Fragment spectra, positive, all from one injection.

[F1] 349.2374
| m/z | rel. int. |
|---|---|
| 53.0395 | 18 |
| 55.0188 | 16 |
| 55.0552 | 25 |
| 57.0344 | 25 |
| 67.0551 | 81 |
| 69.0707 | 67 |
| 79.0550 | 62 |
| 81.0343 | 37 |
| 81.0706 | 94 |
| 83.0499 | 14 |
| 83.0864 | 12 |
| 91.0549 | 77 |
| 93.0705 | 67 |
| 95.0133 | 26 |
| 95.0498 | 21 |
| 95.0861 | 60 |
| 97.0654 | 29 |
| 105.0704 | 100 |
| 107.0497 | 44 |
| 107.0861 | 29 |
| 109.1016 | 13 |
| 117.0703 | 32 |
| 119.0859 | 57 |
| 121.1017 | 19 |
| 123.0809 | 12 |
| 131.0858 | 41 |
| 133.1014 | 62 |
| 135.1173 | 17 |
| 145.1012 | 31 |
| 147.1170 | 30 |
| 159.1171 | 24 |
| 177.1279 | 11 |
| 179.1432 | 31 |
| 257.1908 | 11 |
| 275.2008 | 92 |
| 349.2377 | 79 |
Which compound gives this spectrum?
Composition C21H33O4+; not identified further. (p = 1.00). CE 27.5.
Assigned peaks: m/z 53.0395 C4H5+; m/z 55.0188 C3H3O+; m/z 55.0552 C4H7+; m/z 57.0344 C3H5O+; m/z 67.0551 C5H7+; m/z 69.0707 C5H9+; m/z 79.0550 C6H7+; m/z 81.0343 C5H5O+; m/z 81.0706 C6H9+; m/z 83.0499 C5H7O+; m/z 83.0864 C6H11+; m/z 91.0549 C7H7+; m/z 93.0705 C7H9+; m/z 95.0133 C5H3O2+; m/z 95.0498 C6H7O+; m/z 95.0861 C7H11+; m/z 97.0654 C6H9O+; m/z 105.0704 C8H9+; m/z 107.0497 C7H7O+; m/z 107.0861 C8H11+; m/z 109.1016 C8H13+; m/z 117.0703 C9H9+; m/z 119.0859 C9H11+; m/z 121.1017 C9H13+; m/z 123.0809 C8H11O+; m/z 131.0858 C10H11+; m/z 133.1014 C10H13+; m/z 135.1173 C10H15+; m/z 145.1012 C11H13+; m/z 147.1170 C11H15+; m/z 159.1171 C12H15+; m/z 177.1279 C12H17O+; m/z 179.1432 C12H19O+; m/z 257.1908 C18H25O+ (C3H8O3 lost); m/z 275.2008 C18H27O2+ (C3H6O2 lost); m/z 349.2377 C21H33O4+ precursor
Possible structures for C21H34O5 [M+H-H2O]+ (probability): CCC=CCC1C(=O)C=CC1CCCCCCCC(=O)OCC(O)CO 38%; not listed 62%

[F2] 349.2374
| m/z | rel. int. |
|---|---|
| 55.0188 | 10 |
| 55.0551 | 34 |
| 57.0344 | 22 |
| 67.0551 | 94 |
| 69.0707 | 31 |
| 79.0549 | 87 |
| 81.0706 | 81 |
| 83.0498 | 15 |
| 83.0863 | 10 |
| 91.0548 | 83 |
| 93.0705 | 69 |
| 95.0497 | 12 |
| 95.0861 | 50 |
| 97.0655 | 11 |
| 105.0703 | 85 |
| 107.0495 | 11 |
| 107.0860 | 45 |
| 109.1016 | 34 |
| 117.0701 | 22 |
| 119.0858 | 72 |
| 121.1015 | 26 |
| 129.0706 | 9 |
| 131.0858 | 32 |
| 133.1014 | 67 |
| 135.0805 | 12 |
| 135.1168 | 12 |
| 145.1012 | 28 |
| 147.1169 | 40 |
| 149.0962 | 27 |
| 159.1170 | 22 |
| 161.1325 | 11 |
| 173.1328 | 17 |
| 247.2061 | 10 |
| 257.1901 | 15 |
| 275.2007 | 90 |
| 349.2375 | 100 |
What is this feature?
Composition C21H33O4+; not identified further. (p = 1.00). CE 27.5.
Assigned peaks: m/z 55.0188 C3H3O+; m/z 55.0551 C4H7+; m/z 57.0344 C3H5O+; m/z 67.0551 C5H7+; m/z 69.0707 C5H9+; m/z 79.0549 C6H7+; m/z 81.0706 C6H9+; m/z 83.0498 C5H7O+; m/z 83.0863 C6H11+; m/z 91.0548 C7H7+; m/z 93.0705 C7H9+; m/z 95.0497 C6H7O+; m/z 95.0861 C7H11+; m/z 97.0655 C6H9O+; m/z 105.0703 C8H9+; m/z 107.0495 C7H7O+; m/z 107.0860 C8H11+; m/z 109.1016 C8H13+; m/z 117.0701 C9H9+; m/z 119.0858 C9H11+; m/z 121.1015 C9H13+; m/z 129.0706 C10H9+; m/z 131.0858 C10H11+; m/z 133.1014 C10H13+; m/z 135.0805 C9H11O+; m/z 135.1168 C10H15+; m/z 145.1012 C11H13+; m/z 147.1169 C11H15+; m/z 149.0962 C10H13O+; m/z 159.1170 C12H15+; m/z 161.1325 C12H17+; m/z 173.1328 C13H17+; m/z 247.2061 C17H27O+; m/z 257.1901 C18H25O+ (C3H8O3 lost); m/z 275.2007 C18H27O2+ (C3H6O2 lost); m/z 349.2375 C21H33O4+ precursor
Possible structures for C21H34O5 [M+H-H2O]+ (probability): CCC=CCC1C(=O)C=CC1CCCCCCCC(=O)OCC(O)CO 38%; not listed 62%

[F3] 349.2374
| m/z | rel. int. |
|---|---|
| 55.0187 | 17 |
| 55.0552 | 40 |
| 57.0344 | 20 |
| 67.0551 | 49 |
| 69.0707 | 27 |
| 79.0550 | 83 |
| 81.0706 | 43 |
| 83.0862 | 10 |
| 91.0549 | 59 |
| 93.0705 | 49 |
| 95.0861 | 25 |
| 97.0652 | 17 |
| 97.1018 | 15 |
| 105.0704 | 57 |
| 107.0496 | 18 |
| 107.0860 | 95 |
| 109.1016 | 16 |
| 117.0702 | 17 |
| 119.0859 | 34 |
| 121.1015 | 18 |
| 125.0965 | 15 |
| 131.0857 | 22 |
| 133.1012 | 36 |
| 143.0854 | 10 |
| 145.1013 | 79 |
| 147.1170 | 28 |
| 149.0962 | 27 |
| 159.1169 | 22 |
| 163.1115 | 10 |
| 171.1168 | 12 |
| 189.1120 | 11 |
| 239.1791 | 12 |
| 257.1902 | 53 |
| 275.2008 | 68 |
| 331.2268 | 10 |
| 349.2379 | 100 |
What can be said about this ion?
Composition C21H33O4+; not identified further. (p = 1.00). CE 27.5.
Assigned peaks: m/z 55.0187 C3H3O+; m/z 55.0552 C4H7+; m/z 57.0344 C3H5O+; m/z 67.0551 C5H7+; m/z 69.0707 C5H9+; m/z 79.0550 C6H7+; m/z 81.0706 C6H9+; m/z 83.0862 C6H11+; m/z 91.0549 C7H7+; m/z 93.0705 C7H9+; m/z 95.0861 C7H11+; m/z 97.0652 C6H9O+; m/z 97.1018 C7H13+; m/z 105.0704 C8H9+; m/z 107.0496 C7H7O+; m/z 107.0860 C8H11+; m/z 109.1016 C8H13+; m/z 117.0702 C9H9+; m/z 119.0859 C9H11+; m/z 121.1015 C9H13+; m/z 125.0965 C8H13O+; m/z 131.0857 C10H11+; m/z 133.1012 C10H13+; m/z 143.0854 C11H11+; m/z 145.1013 C11H13+; m/z 147.1170 C11H15+; m/z 149.0962 C10H13O+; m/z 159.1169 C12H15+; m/z 163.1115 C11H15O+; m/z 171.1168 C13H15+; m/z 189.1120 C9H17O4+; m/z 239.1791 C18H23+; m/z 257.1902 C18H25O+ (C3H8O3 lost); m/z 275.2008 C18H27O2+ (C3H6O2 lost); m/z 331.2268 C21H31O3+ (H2O lost); m/z 349.2379 C21H33O4+ precursor

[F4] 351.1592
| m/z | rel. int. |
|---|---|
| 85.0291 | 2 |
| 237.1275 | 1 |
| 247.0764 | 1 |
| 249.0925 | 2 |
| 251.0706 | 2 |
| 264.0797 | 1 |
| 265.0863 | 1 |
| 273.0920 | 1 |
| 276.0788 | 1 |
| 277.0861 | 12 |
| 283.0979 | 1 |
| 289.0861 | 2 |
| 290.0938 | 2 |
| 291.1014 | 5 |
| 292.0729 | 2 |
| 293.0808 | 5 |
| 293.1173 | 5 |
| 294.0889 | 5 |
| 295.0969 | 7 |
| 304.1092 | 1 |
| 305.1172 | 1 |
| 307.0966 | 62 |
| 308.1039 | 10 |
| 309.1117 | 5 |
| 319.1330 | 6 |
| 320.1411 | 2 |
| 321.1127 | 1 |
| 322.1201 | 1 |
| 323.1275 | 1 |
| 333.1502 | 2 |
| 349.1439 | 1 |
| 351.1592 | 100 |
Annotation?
Composition C22H23O4+; not identified further. (p = 1.00). CE 27.5.
Assigned peaks: m/z 277.0861 C18H13O3+ (C4H10O lost); m/z 291.1014 C19H15O3+ (C3H8O lost); m/z 293.0808 C18H13O4+ (C4H10 lost); m/z 293.1173 C19H17O3+ (C3H6O lost); m/z 295.0969 C18H15O4+ (C4H8 lost); m/z 307.0966 C19H15O4+ (C3H8 lost); m/z 308.1039 C19H16O4+•; m/z 309.1117 C19H17O4+ (C3H6 lost); m/z 319.1330 C21H19O3+ (CH4O lost); m/z 351.1592 C22H23O4+ precursor

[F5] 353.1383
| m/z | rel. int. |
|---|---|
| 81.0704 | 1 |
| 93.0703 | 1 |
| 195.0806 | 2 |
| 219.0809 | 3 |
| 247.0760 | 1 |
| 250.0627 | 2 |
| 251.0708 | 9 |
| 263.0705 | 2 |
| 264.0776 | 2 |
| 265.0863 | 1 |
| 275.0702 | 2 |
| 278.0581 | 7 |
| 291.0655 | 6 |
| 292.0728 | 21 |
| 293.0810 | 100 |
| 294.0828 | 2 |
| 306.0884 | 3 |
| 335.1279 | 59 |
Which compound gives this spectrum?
Composition C21H21O5+; not identified further. (p = 1.00). CE 27.5.
Assigned peaks: m/z 251.0708 C16H11O3+; m/z 291.0655 C18H11O4+ (C3H10O lost); m/z 292.0728 C18H12O4+•; m/z 293.0810 C18H13O4+ (C3H8O lost); m/z 335.1279 C21H19O4+ (H2O lost)

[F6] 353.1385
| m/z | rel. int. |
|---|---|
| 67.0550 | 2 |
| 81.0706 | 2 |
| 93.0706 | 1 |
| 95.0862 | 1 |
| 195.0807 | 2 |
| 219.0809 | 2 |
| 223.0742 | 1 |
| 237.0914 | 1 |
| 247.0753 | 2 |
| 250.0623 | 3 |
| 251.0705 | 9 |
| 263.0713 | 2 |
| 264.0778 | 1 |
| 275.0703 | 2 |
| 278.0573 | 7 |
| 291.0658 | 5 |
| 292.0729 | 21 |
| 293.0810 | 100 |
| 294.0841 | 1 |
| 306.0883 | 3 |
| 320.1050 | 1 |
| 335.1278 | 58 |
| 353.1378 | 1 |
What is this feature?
Composition C21H21O5+; not identified further. (p = 1.00). CE 27.5.
Assigned peaks: m/z 251.0705 C16H11O3+; m/z 291.0658 C18H11O4+ (C3H10O lost); m/z 292.0729 C18H12O4+•; m/z 293.0810 C18H13O4+ (C3H8O lost); m/z 335.1278 C21H19O4+ (H2O lost); m/z 353.1378 C21H21O5+ precursor

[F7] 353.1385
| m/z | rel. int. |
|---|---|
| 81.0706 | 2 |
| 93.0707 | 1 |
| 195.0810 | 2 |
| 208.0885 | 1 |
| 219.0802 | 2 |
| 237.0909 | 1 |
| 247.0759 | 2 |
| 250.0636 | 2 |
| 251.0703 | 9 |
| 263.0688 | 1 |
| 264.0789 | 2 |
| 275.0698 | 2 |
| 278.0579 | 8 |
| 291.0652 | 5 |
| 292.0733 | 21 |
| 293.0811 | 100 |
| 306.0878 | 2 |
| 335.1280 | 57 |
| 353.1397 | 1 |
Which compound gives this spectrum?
Composition C21H21O5+; not identified further. (p = 1.00). CE 27.5.
Assigned peaks: m/z 251.0703 C16H11O3+; m/z 291.0652 C18H11O4+ (C3H10O lost); m/z 292.0733 C18H12O4+•; m/z 293.0811 C18H13O4+ (C3H8O lost); m/z 335.1280 C21H19O4+ (H2O lost); m/z 353.1397 C21H21O5+ precursor

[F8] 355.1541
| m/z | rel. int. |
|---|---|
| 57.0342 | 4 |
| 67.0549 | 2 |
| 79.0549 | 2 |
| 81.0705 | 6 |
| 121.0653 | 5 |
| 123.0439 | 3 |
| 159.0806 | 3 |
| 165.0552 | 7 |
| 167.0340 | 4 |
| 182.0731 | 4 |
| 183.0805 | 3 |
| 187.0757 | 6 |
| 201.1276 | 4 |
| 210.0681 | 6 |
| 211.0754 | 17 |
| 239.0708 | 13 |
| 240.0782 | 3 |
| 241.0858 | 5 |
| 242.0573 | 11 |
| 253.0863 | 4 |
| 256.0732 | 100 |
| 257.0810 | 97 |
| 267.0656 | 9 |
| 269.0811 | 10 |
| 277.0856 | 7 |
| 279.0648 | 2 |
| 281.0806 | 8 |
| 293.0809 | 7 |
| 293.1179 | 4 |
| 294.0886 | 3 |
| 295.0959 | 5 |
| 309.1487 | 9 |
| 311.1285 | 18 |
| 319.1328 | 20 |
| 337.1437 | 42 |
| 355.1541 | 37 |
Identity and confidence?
Composition C21H23O5+; not identified further. (p = 0.99). CE 27.5.
Assigned peaks: m/z 57.0342 C3H5O+; m/z 81.0705 C6H9+; m/z 121.0653 C8H9O+; m/z 165.0552 C9H9O3+; m/z 167.0340 C8H7O4+; m/z 187.0757 C12H11O2+; m/z 201.1276 C14H17O+; m/z 211.0754 C14H11O2+; m/z 239.0708 C15H11O3+; m/z 241.0858 C15H13O3+; m/z 242.0573 C14H10O4+•; m/z 256.0732 C15H12O4+•; m/z 257.0810 C15H13O4+ (C6H10O lost); m/z 267.0656 C16H11O4+ (C5H12O lost); m/z 269.0811 C16H13O4+ (C5H10O lost); m/z 277.0856 C18H13O3+ (C3H10O2 lost); m/z 281.0806 C17H13O4+ (C4H10O lost); m/z 293.0809 C18H13O4+ (C3H10O lost); m/z 295.0959 C18H15O4+ (C3H8O lost); m/z 309.1487 C20H21O3+ (CH2O2 lost); m/z 311.1285 C19H19O4+ (C2H4O lost); m/z 319.1328 C21H19O3+ (2 H2O lost); m/z 337.1437 C21H21O4+ (H2O lost); m/z 355.1541 C21H23O5+ precursor

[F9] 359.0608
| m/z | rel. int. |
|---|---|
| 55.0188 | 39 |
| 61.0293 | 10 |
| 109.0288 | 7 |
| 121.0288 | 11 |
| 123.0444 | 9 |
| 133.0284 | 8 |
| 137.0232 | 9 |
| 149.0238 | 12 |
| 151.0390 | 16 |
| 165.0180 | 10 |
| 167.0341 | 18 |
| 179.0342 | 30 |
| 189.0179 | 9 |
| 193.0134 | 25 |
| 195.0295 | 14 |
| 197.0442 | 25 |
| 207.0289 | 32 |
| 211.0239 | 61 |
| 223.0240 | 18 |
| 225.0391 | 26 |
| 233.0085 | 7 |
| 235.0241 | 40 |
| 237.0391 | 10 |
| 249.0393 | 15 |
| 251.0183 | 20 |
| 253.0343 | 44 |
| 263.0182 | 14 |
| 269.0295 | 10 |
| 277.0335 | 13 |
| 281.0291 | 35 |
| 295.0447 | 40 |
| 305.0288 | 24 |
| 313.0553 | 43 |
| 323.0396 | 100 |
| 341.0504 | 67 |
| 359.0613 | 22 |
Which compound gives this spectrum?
Level 4: C14H15O11+. CE 27.5.
Assigned peaks: m/z 55.0188 C3H3O+; m/z 61.0293 C2H5O2+; m/z 109.0288 C6H5O2+; m/z 121.0288 C7H5O2+; m/z 123.0444 C7H7O2+; m/z 133.0284 C8H5O2+; m/z 137.0232 C7H5O3+; m/z 149.0238 C8H5O3+; m/z 151.0390 C8H7O3+; m/z 165.0180 C8H5O4+; m/z 167.0341 C8H7O4+; m/z 179.0342 C9H7O4+; m/z 193.0134 C9H5O5+; m/z 195.0295 C9H7O5+; m/z 197.0442 C9H9O5+; m/z 207.0289 C10H7O5+; m/z 211.0239 C9H7O6+; m/z 223.0240 C10H7O6+; m/z 225.0391 C10H9O6+; m/z 235.0241 C11H7O6+; m/z 237.0391 C11H9O6+; m/z 249.0393 C12H9O6+; m/z 251.0183 C11H7O7+; m/z 253.0343 C11H9O7+; m/z 263.0182 C12H7O7+ (C2H8O4 lost); m/z 269.0295 C11H9O8+ (C3H6O3 lost); m/z 281.0291 C12H9O8+ (C2H6O3 lost); m/z 295.0447 C13H11O8+ (CH2O2 + H2O lost); m/z 305.0288 C14H9O8+ (3 H2O lost); m/z 313.0553 C13H13O9+ (CH2O2 lost); m/z 323.0396 C14H11O9+ (2 H2O lost); m/z 341.0504 C14H13O10+ (H2O lost); m/z 359.0613 C14H15O11+ precursor

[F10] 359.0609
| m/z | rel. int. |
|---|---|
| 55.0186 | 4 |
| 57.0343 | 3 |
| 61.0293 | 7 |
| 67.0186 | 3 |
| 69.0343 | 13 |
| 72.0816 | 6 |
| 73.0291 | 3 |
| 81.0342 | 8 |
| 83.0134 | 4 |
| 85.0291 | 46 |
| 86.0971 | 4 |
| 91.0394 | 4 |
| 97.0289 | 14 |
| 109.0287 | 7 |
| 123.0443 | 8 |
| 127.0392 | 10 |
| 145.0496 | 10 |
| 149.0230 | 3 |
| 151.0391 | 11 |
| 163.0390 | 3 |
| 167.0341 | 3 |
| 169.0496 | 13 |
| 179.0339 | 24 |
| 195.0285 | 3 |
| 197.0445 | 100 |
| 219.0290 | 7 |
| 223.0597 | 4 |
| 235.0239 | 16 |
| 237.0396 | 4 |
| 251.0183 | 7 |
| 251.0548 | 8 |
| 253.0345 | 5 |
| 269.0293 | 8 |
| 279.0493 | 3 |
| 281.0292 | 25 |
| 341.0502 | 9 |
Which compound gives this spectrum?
Best ion formula, uncertain: C14H15O11+. (p = 0.83). CE 27.5.
Assigned peaks: m/z 61.0293 C2H5O2+; m/z 69.0343 C4H5O+; m/z 81.0342 C5H5O+; m/z 85.0291 C4H5O2+; m/z 97.0289 C5H5O2+; m/z 109.0287 C6H5O2+; m/z 123.0443 C7H7O2+; m/z 127.0392 C6H7O3+; m/z 145.0496 C6H9O4+; m/z 151.0391 C8H7O3+; m/z 169.0496 C8H9O4+; m/z 179.0339 C9H7O4+; m/z 197.0445 C9H9O5+; m/z 219.0290 C11H7O5+; m/z 223.0597 C11H11O5+; m/z 235.0239 C11H7O6+; m/z 237.0396 C11H9O6+; m/z 251.0183 C11H7O7+; m/z 251.0548 C12H11O6+; m/z 253.0345 C11H9O7+; m/z 269.0293 C11H9O8+ (C3H6O3 lost); m/z 281.0292 C12H9O8+ (C2H6O3 lost); m/z 341.0502 C14H13O10+ (H2O lost)

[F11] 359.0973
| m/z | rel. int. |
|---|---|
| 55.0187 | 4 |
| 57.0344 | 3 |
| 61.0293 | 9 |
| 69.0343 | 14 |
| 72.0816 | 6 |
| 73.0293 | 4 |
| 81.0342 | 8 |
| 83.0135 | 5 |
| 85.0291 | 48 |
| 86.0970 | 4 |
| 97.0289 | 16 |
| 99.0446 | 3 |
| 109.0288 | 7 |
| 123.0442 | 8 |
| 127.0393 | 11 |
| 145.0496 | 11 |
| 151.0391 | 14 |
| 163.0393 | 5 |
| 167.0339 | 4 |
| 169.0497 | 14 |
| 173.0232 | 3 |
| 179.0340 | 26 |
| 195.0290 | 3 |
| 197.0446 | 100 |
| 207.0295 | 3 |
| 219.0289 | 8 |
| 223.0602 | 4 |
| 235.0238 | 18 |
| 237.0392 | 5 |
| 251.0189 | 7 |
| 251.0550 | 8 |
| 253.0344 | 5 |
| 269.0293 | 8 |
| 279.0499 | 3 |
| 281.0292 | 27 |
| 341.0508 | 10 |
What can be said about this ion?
Likely formula C15H18O10 ([M+H]+, ion C15H19O10+). (p = 0.94). CE 27.5.
Assigned peaks: m/z 61.0293 C2H5O2+; m/z 69.0343 C4H5O+; m/z 81.0342 C5H5O+; m/z 83.0135 C4H3O2+; m/z 85.0291 C4H5O2+; m/z 97.0289 C5H5O2+; m/z 109.0288 C6H5O2+; m/z 123.0442 C7H7O2+; m/z 127.0393 C6H7O3+; m/z 145.0496 C6H9O4+; m/z 151.0391 C8H7O3+; m/z 163.0393 C9H7O3+; m/z 167.0339 C8H7O4+; m/z 169.0497 C8H9O4+; m/z 179.0340 C9H7O4+; m/z 197.0446 C9H9O5+; m/z 237.0392 C11H9O6+; m/z 251.0550 C12H11O6+; m/z 253.0344 C11H9O7+; m/z 269.0293 C11H9O8+ (C4H10O2 lost); m/z 281.0292 C12H9O8+ (C3H10O2 lost)

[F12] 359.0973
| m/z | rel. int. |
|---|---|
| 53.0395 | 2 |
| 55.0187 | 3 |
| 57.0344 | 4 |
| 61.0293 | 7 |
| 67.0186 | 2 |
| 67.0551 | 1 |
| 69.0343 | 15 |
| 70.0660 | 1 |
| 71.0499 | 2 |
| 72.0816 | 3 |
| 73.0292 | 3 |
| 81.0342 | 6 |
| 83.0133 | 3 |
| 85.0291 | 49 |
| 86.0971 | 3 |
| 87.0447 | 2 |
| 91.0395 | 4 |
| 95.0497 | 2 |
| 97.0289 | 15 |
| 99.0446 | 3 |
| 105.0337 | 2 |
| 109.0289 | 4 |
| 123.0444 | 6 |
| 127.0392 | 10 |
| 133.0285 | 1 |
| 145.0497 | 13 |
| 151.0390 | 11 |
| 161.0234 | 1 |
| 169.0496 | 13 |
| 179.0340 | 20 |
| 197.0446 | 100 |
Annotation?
Likely formula C15H18O10 ([M+H]+, ion C15H19O10+). (p = 0.98). CE 27.5.
Assigned peaks: m/z 61.0293 C2H5O2+; m/z 69.0343 C4H5O+; m/z 81.0342 C5H5O+; m/z 85.0291 C4H5O2+; m/z 97.0289 C5H5O2+; m/z 109.0289 C6H5O2+; m/z 123.0444 C7H7O2+; m/z 127.0392 C6H7O3+; m/z 145.0497 C6H9O4+; m/z 151.0390 C8H7O3+; m/z 169.0496 C8H9O4+; m/z 179.0340 C9H7O4+; m/z 197.0446 C9H9O5+

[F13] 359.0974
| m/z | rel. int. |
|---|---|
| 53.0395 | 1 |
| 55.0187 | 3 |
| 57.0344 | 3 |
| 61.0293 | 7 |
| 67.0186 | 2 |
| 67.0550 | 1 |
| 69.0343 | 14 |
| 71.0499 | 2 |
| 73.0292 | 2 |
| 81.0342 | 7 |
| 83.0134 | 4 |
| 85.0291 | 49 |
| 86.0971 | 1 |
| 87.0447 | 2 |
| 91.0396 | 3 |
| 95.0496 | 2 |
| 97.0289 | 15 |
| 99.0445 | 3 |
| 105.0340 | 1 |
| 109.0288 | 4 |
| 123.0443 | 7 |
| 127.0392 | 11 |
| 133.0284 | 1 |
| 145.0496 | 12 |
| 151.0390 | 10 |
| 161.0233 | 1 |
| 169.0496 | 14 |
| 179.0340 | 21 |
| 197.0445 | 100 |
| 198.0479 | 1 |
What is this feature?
Likely formula C15H18O10 ([M+H]+, ion C15H19O10+). (p = 0.98). CE 27.5.
Assigned peaks: m/z 61.0293 C2H5O2+; m/z 69.0343 C4H5O+; m/z 81.0342 C5H5O+; m/z 83.0134 C4H3O2+; m/z 85.0291 C4H5O2+; m/z 97.0289 C5H5O2+; m/z 109.0288 C6H5O2+; m/z 123.0443 C7H7O2+; m/z 127.0392 C6H7O3+; m/z 145.0496 C6H9O4+; m/z 151.0390 C8H7O3+; m/z 169.0496 C8H9O4+; m/z 179.0340 C9H7O4+; m/z 197.0445 C9H9O5+

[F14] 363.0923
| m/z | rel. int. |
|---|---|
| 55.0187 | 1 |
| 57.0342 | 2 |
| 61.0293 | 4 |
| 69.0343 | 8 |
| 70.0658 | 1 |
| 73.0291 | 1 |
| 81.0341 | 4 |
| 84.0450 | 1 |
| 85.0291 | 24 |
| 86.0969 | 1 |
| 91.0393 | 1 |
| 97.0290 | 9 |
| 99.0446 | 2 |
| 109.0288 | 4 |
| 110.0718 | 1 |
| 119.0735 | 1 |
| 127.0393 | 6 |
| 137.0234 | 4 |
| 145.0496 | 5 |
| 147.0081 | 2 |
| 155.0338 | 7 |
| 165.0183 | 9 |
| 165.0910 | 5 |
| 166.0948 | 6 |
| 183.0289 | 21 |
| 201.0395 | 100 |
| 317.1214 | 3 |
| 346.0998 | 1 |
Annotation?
Composition C14H19O11+; not identified further. (p = 0.99). CE 27.5.
Assigned peaks: m/z 69.0343 C4H5O+; m/z 85.0291 C4H5O2+; m/z 97.0290 C5H5O2+; m/z 109.0288 C6H5O2+; m/z 127.0393 C6H7O3+; m/z 137.0234 C7H5O3+; m/z 145.0496 C6H9O4+; m/z 155.0338 C7H7O4+; m/z 165.0183 C8H5O4+; m/z 165.0910 C10H13O2+; m/z 183.0289 C8H7O5+; m/z 201.0395 C8H9O6+

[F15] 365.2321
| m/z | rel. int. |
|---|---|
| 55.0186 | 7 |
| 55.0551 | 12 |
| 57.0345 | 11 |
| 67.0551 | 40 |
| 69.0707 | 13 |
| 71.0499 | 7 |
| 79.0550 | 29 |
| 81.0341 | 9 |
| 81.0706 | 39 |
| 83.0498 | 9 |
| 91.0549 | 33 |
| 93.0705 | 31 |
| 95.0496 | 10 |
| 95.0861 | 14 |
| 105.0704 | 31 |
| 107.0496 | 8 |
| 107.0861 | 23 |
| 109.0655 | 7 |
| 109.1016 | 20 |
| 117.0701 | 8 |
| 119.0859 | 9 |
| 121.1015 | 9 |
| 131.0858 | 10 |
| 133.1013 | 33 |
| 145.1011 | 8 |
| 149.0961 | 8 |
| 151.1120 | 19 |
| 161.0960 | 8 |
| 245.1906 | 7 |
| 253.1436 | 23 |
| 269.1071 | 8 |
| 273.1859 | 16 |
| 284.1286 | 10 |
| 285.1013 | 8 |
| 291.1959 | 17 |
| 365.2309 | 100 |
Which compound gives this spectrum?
Composition C21H33O5+; not identified further. (p = 1.00). CE 27.5.
Assigned peaks: m/z 55.0186 C3H3O+; m/z 55.0551 C4H7+; m/z 57.0345 C3H5O+; m/z 67.0551 C5H7+; m/z 69.0707 C5H9+; m/z 71.0499 C4H7O+; m/z 79.0550 C6H7+; m/z 81.0341 C5H5O+; m/z 81.0706 C6H9+; m/z 83.0498 C5H7O+; m/z 91.0549 C7H7+; m/z 93.0705 C7H9+; m/z 95.0496 C6H7O+; m/z 95.0861 C7H11+; m/z 105.0704 C8H9+; m/z 107.0496 C7H7O+; m/z 107.0861 C8H11+; m/z 109.0655 C7H9O+; m/z 109.1016 C8H13+; m/z 117.0701 C9H9+; m/z 119.0859 C9H11+; m/z 121.1015 C9H13+; m/z 131.0858 C10H11+; m/z 133.1013 C10H13+; m/z 145.1011 C11H13+; m/z 149.0961 C10H13O+; m/z 151.1120 C10H15O+; m/z 161.0960 C11H13O+; m/z 245.1906 C17H25O+; m/z 253.1436 C14H21O4+; m/z 273.1859 C18H25O2+ (C3H8O3 lost); m/z 291.1959 C18H27O3+ (C3H6O2 lost); m/z 365.2309 C21H33O5+ precursor

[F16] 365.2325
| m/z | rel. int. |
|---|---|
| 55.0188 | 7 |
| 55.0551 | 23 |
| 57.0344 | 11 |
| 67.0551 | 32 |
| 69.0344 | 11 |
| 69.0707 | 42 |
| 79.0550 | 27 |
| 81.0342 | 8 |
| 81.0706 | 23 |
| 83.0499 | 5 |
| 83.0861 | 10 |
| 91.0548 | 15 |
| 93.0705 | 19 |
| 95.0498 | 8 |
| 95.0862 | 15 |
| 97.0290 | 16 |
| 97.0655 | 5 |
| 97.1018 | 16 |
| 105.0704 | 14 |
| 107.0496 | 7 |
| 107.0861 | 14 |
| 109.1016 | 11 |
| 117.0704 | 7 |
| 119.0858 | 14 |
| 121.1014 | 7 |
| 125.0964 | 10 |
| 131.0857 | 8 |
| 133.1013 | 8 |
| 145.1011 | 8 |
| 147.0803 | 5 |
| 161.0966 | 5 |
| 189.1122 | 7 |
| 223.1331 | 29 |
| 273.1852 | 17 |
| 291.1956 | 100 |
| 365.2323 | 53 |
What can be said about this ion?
Composition C21H33O5+; not identified further. (p = 0.99). CE 27.5.
Assigned peaks: m/z 55.0188 C3H3O+; m/z 55.0551 C4H7+; m/z 57.0344 C3H5O+; m/z 67.0551 C5H7+; m/z 69.0344 C4H5O+; m/z 69.0707 C5H9+; m/z 79.0550 C6H7+; m/z 81.0342 C5H5O+; m/z 81.0706 C6H9+; m/z 83.0499 C5H7O+; m/z 83.0861 C6H11+; m/z 91.0548 C7H7+; m/z 93.0705 C7H9+; m/z 95.0498 C6H7O+; m/z 95.0862 C7H11+; m/z 97.0290 C5H5O2+; m/z 97.0655 C6H9O+; m/z 97.1018 C7H13+; m/z 105.0704 C8H9+; m/z 107.0496 C7H7O+; m/z 107.0861 C8H11+; m/z 109.1016 C8H13+; m/z 117.0704 C9H9+; m/z 119.0858 C9H11+; m/z 121.1014 C9H13+; m/z 125.0964 C8H13O+; m/z 131.0857 C10H11+; m/z 133.1013 C10H13+; m/z 145.1011 C11H13+; m/z 147.0803 C10H11O+; m/z 161.0966 C11H13O+; m/z 189.1122 C9H17O4+; m/z 223.1331 C13H19O3+; m/z 273.1852 C18H25O2+ (C3H8O3 lost); m/z 291.1956 C18H27O3+ (C3H6O2 lost); m/z 365.2323 C21H33O5+ precursor

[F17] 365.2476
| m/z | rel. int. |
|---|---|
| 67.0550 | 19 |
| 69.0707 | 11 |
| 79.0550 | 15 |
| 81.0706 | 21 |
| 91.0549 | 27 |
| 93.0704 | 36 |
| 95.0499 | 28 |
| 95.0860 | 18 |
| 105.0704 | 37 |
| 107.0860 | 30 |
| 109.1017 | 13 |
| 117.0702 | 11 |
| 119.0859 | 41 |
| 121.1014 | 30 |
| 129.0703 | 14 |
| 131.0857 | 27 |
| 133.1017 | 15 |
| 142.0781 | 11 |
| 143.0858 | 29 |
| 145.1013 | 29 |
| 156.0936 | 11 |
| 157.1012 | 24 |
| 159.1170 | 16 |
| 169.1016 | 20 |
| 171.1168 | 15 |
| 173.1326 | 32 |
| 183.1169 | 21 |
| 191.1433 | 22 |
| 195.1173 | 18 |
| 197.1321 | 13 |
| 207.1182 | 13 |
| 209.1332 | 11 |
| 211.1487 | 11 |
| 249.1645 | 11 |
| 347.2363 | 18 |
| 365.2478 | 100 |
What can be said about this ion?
Composition C25H33O2+; not identified further. (p = 1.00). CE 27.5.
Assigned peaks: m/z 67.0550 C5H7+; m/z 69.0707 C5H9+; m/z 79.0550 C6H7+; m/z 81.0706 C6H9+; m/z 91.0549 C7H7+; m/z 93.0704 C7H9+; m/z 95.0499 C6H7O+; m/z 95.0860 C7H11+; m/z 105.0704 C8H9+; m/z 107.0860 C8H11+; m/z 109.1017 C8H13+; m/z 117.0702 C9H9+; m/z 119.0859 C9H11+; m/z 121.1014 C9H13+; m/z 129.0703 C10H9+; m/z 131.0857 C10H11+; m/z 133.1017 C10H13+; m/z 142.0781 C11H10+•; m/z 143.0858 C11H11+; m/z 145.1013 C11H13+; m/z 156.0936 C12H12+•; m/z 157.1012 C12H13+; m/z 159.1170 C12H15+; m/z 169.1016 C13H13+; m/z 171.1168 C13H15+; m/z 173.1326 C13H17+; m/z 183.1169 C14H15+; m/z 191.1433 C13H19O+; m/z 195.1173 C15H15+; m/z 197.1321 C15H17+; m/z 207.1182 C16H15+; m/z 209.1332 C16H17+; m/z 211.1487 C16H19+; m/z 249.1645 C19H21+; m/z 347.2363 C25H31O+ (H2O lost); m/z 365.2478 C25H33O2+ precursor

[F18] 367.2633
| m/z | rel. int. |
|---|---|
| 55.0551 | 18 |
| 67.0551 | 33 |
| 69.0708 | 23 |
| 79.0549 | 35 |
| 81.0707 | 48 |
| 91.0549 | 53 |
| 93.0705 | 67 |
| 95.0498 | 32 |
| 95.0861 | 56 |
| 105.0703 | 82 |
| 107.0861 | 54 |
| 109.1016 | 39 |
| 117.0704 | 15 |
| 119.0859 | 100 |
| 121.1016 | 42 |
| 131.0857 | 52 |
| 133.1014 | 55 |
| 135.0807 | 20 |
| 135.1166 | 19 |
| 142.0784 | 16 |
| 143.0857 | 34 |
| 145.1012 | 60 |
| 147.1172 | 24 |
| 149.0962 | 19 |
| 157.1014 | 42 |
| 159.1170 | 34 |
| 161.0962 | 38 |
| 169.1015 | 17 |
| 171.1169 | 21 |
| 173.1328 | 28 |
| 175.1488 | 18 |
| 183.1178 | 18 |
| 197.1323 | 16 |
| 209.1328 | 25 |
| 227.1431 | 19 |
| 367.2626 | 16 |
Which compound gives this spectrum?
Composition C25H35O2+; not identified further. Likely class: Prenol lipids. (p = 0.99). CE 27.5.
Assigned peaks: m/z 55.0551 C4H7+; m/z 67.0551 C5H7+; m/z 69.0708 C5H9+; m/z 79.0549 C6H7+; m/z 81.0707 C6H9+; m/z 91.0549 C7H7+; m/z 93.0705 C7H9+; m/z 95.0498 C6H7O+; m/z 95.0861 C7H11+; m/z 105.0703 C8H9+; m/z 107.0861 C8H11+; m/z 109.1016 C8H13+; m/z 117.0704 C9H9+; m/z 119.0859 C9H11+; m/z 121.1016 C9H13+; m/z 131.0857 C10H11+; m/z 133.1014 C10H13+; m/z 135.0807 C9H11O+; m/z 135.1166 C10H15+; m/z 142.0784 C11H10+•; m/z 143.0857 C11H11+; m/z 145.1012 C11H13+; m/z 147.1172 C11H15+; m/z 149.0962 C10H13O+; m/z 157.1014 C12H13+; m/z 159.1170 C12H15+; m/z 161.0962 C11H13O+; m/z 169.1015 C13H13+; m/z 171.1169 C13H15+; m/z 173.1328 C13H17+; m/z 175.1488 C13H19+; m/z 183.1178 C14H15+; m/z 197.1323 C15H17+; m/z 209.1328 C16H17+; m/z 227.1431 C16H19O+; m/z 367.2626 C25H35O2+ precursor

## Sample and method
Species named by the depositors: Pleuropterus multiflorus
Mass spectrometer: Q Exactive
Dataset: Reference metabolome of Pleuropterus multiflorus, several tissues, redundant spectra removed
